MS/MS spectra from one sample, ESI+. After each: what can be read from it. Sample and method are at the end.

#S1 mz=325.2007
67.055; 48 C5H7+ | 71.086; 100 C5H11+ | 79.055; 49 C6H7+ | 81.070; 74 C6H9+ | 93.070; 56 C7H9+ | 95.086; 69 C7H11+ | 97.102; 43 C7H13+ | 99.081; 45 C6H11O+ | 109.102; 52 C8H13+ | 121.101; 51 C9H13+ | 137.096; 45 C9H13O+ (loss of C9H16O4) | 163.111; 47 C11H15O+ (loss of C7H14O4) | 260.209; 52 | 289.179; 66
ID: Ion formula C18H29O5+; adduct and structure open. (p = 0.99). RT 5.6 min.

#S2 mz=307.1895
67.055; 19 C5H7+ | 71.086; 31 C5H11+ | 79.055; 17 C6H7+ | 81.071; 22 C6H9+ | 93.070; 18 C7H9+ | 95.086; 23 C7H11+ | 99.081; 31 C6H11O+ | 105.070; 32 C8H9+ | 121.065; 14 C8H9O+ (loss of C10H18O3) | 167.107; 25 C10H15O2+ (loss of C8H12O2) | 191.107; 13 C12H15O2+ (loss of C6H12O2) | 261.185; 14 C17H25O2+ (loss of CH2O2) | 289.180; 67 C18H25O3+ (loss of H2O) | 307.190; 100 C18H27O4+ precursor
ID: Ion formula C18H27O4+; adduct and structure open. (p = 0.99). RT 5.6 min.

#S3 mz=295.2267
57.071; 45 C4H9+ | 67.055; 26 C5H7+ | 81.070; 32 C6H9+ | 83.086; 22 C6H11+ | 93.070; 22 C7H9+ | 95.050; 15 C6H7O+ | 95.086; 27 C7H11+ | 109.102; 17 C8H13+ (loss of C10H18O3) | 111.081; 18 C7H11O+ (loss of C11H20O2) | 127.112; 18 C8H15O+ (loss of C10H16O2) | 133.101; 18 C10H13+ (loss of C8H18O3) | 179.143; 62 C12H19O+ (loss of C6H12O2) | 277.216; 44 C18H29O2+ (loss of H2O) | 295.227; 100 C18H31O3+ precursor
ID: Ion formula C18H31O3+; adduct and structure open. (p = 1.00). RT 5.6 min.

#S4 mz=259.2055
71.086; 20 C5H11+ (loss of C13H16O) | 105.070; 26 C8H9+ (loss of C10H18O) | 123.044; 20 | 131.086; 20 C10H11+ (loss of C8H16O) | 137.096; 18 C9H13O+ (loss of C9H14) | 143.085; 20 C11H11+ (loss of C7H16O) | 145.101; 18 C11H13+ (loss of C7H14O) | 159.117; 18 C12H15+ (loss of C6H12O) | 161.133; 20 C12H17+ (loss of C6H10O) | 171.117; 18 C13H15+ (loss of C5H12O) | 173.132; 25 C13H17+ (loss of C5H10O) | 213.164; 22 C16H21+ (loss of C2H6O) | 241.196; 28 C18H25+ (loss of H2O) | 259.205; 100 C18H27O+ precursor
ID: Ion formula C18H27O+; adduct and structure open. Class: Fatty Acyls. (p = 1.00). RT 5.7 min.

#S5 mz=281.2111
67.055; 15 C5H7+ | 71.086; 30 C5H11+ | 79.055; 9 C6H7+ | 81.071; 16 C6H9+ | 93.070; 13 C7H9+ (loss of C10H20O3) | 95.050; 11 C6H7O+ (loss of C11H22O2) | 95.086; 14 C7H11+ (loss of C10H18O3) | 99.081; 26 C6H11O+ (loss of C11H18O2) | 107.086; 9 C8H11+ (loss of C9H18O3) | 109.102; 14 C8H13+ (loss of C9H16O3) | 137.096; 16 C9H13O+ (loss of C8H16O2) | 151.112; 39 C10H15O+ (loss of C7H14O2) | 263.201; 60 C17H27O2+ (loss of H2O) | 281.211; 100 C17H29O3+ precursor
ID: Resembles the [M+H]+ spectrum of FA 18:3;O (m/z 295.2268); the precursor differs by -CH2. Formula C17H28O3, [M+H]+. Most simply one CH2 fewer (demethylated form or lower homolog), position undetermined. The link is tentative. RT 5.7 min.

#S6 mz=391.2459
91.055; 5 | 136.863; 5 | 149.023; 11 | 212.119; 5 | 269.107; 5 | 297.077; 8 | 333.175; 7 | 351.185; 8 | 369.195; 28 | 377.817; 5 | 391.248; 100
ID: Not annotated. RT 5.7 min.

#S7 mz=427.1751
93.070; 7 C7H9+ | 107.050; 7 C7H7O+ | 147.044; 96 C9H7O2+ | 165.018; 75 C8H5O4+ | 183.029; 100 C8H7O5+ | 191.034; 13 C10H7O4+ | 271.096; 12 C16H15O4+ (loss of C8H12O3) | 285.076; 85 C16H13O5+ (loss of C8H14O2) | 289.107; 67 | 290.110; 6 | 291.124; 6 C16H19O5+ (loss of C8H8O2) | 307.118; 20 C16H19O6+ (loss of C8H8O) | 391.155; 8 C24H23O5+ (loss of 2 H2O) | 409.165; 14 C24H25O6+ (loss of H2O)
ID: Ion C24H27O7+, likely [M+H]+ of C24H26O7; structure open. Class: Flavonoids. (p = 0.90). RT 5.7 min.

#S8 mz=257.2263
91.055; 8 C7H7+ (loss of C12H22) | 95.086; 13 C7H11+ (loss of C12H18) | 109.101; 14 C8H13+ (loss of C11H16) | 135.117; 9 C10H15+ (loss of C9H14) | 147.117; 13 C11H15+ (loss of C8H14) | 149.132; 10 C11H17+ (loss of C8H12) | 161.133; 12 C12H17+ (loss of C7H12) | 171.117; 15 C13H15+ (loss of C6H14) | 173.133; 7 C13H17+ (loss of C6H12) | 175.148; 13 C13H19+ (loss of C6H10) | 187.149; 7 C14H19+ (loss of C5H10) | 201.164; 15 C15H21+ (loss of C4H8) | 211.148; 9 | 257.226; 100 C19H29+ precursor
ID: Ion formula C19H29+; adduct and structure open. (p = 1.00). RT 5.7 min.
Chance of each structure: Androstenol, CC12C=CCC1C1CCC3CC(O)CCC3(C)C1CC2 as [M+H-H2O]+: 30% | Androstane-3,17-diol, CC12CCC3C(CCC4CC(O)CCC43C)C1CCC2O as [M+H-2H2O]+: 12% | (5alpha)-androstan-17-one, CC12CCC3C(CCC4CCCCC43C)C1CCC2=O as [M+H-H2O]+: 4% | other: 54%

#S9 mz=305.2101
67.055; 13 C5H7+ | 69.071; 15 C5H9+ | 81.070; 22 C6H9+ | 95.086; 17 C7H11+ | 107.086; 12 C8H11+ (loss of C11H18O3) | 109.102; 17 C8H13+ (loss of C11H16O3) | 119.086; 12 C9H11+ (loss of C10H18O3) | 121.101; 15 C9H13+ (loss of C10H16O3) | 133.101; 11 C10H13+ (loss of C9H16O3) | 147.117; 16 C11H15+ (loss of C8H14O3) | 259.169; 13 | 259.205; 15 C18H27O+ (loss of CH2O2) | 287.200; 15 C19H27O2+ (loss of H2O) | 305.209; 100 C19H29O3+ precursor
ID: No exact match. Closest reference: FA 18:4;O ([M+H-H2O]+ 275.2006), shifted by +30.0106 (+CH2O). That gives C19H29O3+. The formula is firmer than the structure. RT 5.7 min.

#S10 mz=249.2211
57.071; 57 C4H9+ (loss of C13H20O) | 67.055; 21 C5H7+ (loss of C12H22O) | 71.086; 65 C5H11+ (loss of C12H18O) | 81.070; 51 C6H9+ (loss of C11H20O) | 91.055; 36 C7H7+ (loss of C10H22O) | 93.070; 100 C7H9+ (loss of C10H20O) | 95.086; 24 C7H11+ (loss of C10H18O) | 109.101; 16 C8H13+ (loss of C9H16O) | 119.086; 41 C9H11+ (loss of C8H18O) | 123.117; 22 C9H15+ (loss of C8H14O) | 133.101; 19 C10H13+ (loss of C7H16O) | 141.127; 66 C9H17O+ (loss of C8H12) | 231.210; 34 C17H27+ (loss of H2O) | 249.221; 54 C17H29O+ precursor
ID: Ion formula C17H29O+; adduct and structure open. (p = 0.99). RT 5.7 min.

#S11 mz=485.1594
107.050; 51 C7H7O+ | 121.065; 20 C8H9O+ | 165.018; 25 C8H5O4+ | 177.018; 21 C9H5O4+ | 183.029; 31 C8H7O5+ | 195.029; 100 C9H7O5+ | 253.049; 15 C15H9O4+ | 271.060; 42 C15H11O5+ | 273.075; 17 | 285.076; 49 C16H13O5+ | 285.146; 14 | 297.076; 81 C17H13O5+ (loss of C12H12O2) | 379.118; 46 C22H19O6+ (loss of C7H6O) | 391.117; 74 C23H19O6+ (loss of C6H6O)
ID: Ion C29H25O7+, likely [M+H]+ of C29H24O7; structure open. (p = 1.00). RT 5.8 min.

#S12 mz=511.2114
107.049; 100 C7H7O+ | 151.075; 4 C9H11O2+ | 199.075; 25 C13H11O2+ | 243.102; 19 C15H15O3+ | 267.101; 46 | 279.102; 8 C18H15O3+ | 311.127; 31 | 323.129; 7 C20H19O4+ (loss of C12H12O2) | 373.146; 4 C24H21O4+ (loss of C8H10O2) | 405.169; 37 | 406.171; 5 | 417.170; 21 C26H25O5+ (loss of C6H6O)
ID: Ion C32H31O6+, likely [M+H]+ of C32H30O6; structure open. (p = 0.96). RT 5.8 min.
Chance of each structure for C32H30O6 [M+H]+: COc1cc(OC)c2c(c1)C1C(c3ccc(O)cc3)c3c(OC)cc(OC)cc3C1C2c1ccc(O)cc1: 23% | COc1cc(OC)c2c(c1)C1c3c(OC)cc(OC)cc3C(C2c2ccc(O)cc2)C1c1ccc(O)cc1: 11% | other: 66%

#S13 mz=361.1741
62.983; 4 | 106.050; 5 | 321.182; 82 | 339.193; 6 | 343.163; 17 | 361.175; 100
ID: No confident match or formula. RT 5.9 min.

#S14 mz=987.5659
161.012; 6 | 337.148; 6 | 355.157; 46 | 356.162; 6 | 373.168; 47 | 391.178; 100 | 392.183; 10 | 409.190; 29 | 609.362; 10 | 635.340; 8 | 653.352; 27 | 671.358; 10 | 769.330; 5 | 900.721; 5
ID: Unknown. RT 5.9 min.

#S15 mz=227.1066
67.055; 9 C5H7+ (loss of C10H8O2) | 91.055; 20 C7H7+ (loss of C8H8O2) | 97.102; 12 | 117.070; 42 C9H9+ (loss of C6H6O2) | 121.065; 17 C8H9O+ (loss of C7H6O) | 125.096; 23 | 129.070; 9 C10H9+ (loss of C5H6O2) | 131.086; 9 C10H11+ (loss of C5H4O2) | 143.085; 11 C11H11+ (loss of C4H4O2) | 149.060; 30 C9H9O2+ (loss of C6H6) | 167.085; 10 C13H11+ (loss of C2H4O2) | 189.113; 9 | 212.084; 9 C14H12O2+• | 227.106; 100 C15H15O2+ precursor
ID: Ion formula C15H15O2+; adduct and structure open. (p = 1.00). RT 6.0 min.

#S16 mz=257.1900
105.034; 85 C7H5O+ (loss of C11H20) | 109.101; 19 C8H13+ (loss of C10H12O) | 131.086; 80 C10H11+ (loss of C8H14O) | 135.117; 15 C10H15+ (loss of C8H10O) | 140.068; 23 | 143.085; 16 C11H11+ (loss of C7H14O) | 145.101; 46 C11H13+ (loss of C7H12O) | 157.101; 17 C12H13+ (loss of C6H12O) | 171.117; 76 C13H15+ (loss of C5H10O) | 172.083; 26 | 173.133; 15 C13H17+ (loss of C5H8O) | 181.088; 38 | 211.148; 23 C16H19+ (loss of C2H6O) | 257.190; 100 C18H25O+ precursor
ID: Ion formula C18H25O+; adduct and structure open. (p = 1.00). RT 6.0 min.

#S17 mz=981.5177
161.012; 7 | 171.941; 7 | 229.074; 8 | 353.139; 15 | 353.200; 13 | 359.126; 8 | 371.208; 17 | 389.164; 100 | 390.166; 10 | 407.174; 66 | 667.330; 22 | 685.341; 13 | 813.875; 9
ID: Not annotated. RT 6.1 min.

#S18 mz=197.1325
56.966; 12 | 71.050; 5 | 81.070; 12 C6H9+ (loss of C9H8) | 91.055; 23 C7H7+ (loss of C8H10) | 93.071; 7 C7H9+ (loss of C8H8) | 95.086; 9 C7H11+ (loss of C8H6) | 105.070; 10 C8H9+ (loss of C7H8) | 109.101; 8 C8H13+ (loss of C7H4) | 133.101; 7 C10H13+ (loss of C5H4) | 137.096; 8 | 155.086; 14 C12H11+ (loss of C3H6) | 169.101; 19 C13H13+ (loss of C2H4) | 182.109; 14 C14H14+• | 197.133; 100 C15H17+ precursor
ID: Ion formula C15H17+; adduct and structure open. (p = 0.99). RT 6.2 min.

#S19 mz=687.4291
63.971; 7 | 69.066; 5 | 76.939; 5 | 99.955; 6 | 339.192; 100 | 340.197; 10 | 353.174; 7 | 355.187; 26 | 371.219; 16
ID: No annotation. RT 6.2 min.

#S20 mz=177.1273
79.055; 16 C6H7+ (loss of C6H10O) | 81.071; 16 C6H9+ (loss of C6H8O) | 91.055; 12 C7H7+ (loss of C5H10O) | 93.070; 22 C7H9+ (loss of C5H8O) | 107.049; 17 C7H7O+ (loss of C5H10) | 107.086; 16 C8H11+ (loss of C4H6O) | 117.070; 20 C9H9+ (loss of C3H8O) | 119.049; 13 C8H7O+ (loss of C4H10) | 121.065; 10 C8H9O+ (loss of C4H8) | 121.101; 19 C9H13+ (loss of C3H4O) | 131.085; 14 C10H11+ (loss of C2H6O) | 145.028; 22 | 159.117; 27 C12H15+ (loss of H2O) | 177.127; 100 C12H17O+ precursor
ID: Ion formula C12H17O+; adduct and structure open. (p = 1.00). RT 6.2 min.

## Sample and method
Instrument: Q Exactive
Sample: run type: blank; method: C18 reverse phase, positive mode, Q Exactive
Dataset: ONR Primary - Stool and Plasma
MassIVE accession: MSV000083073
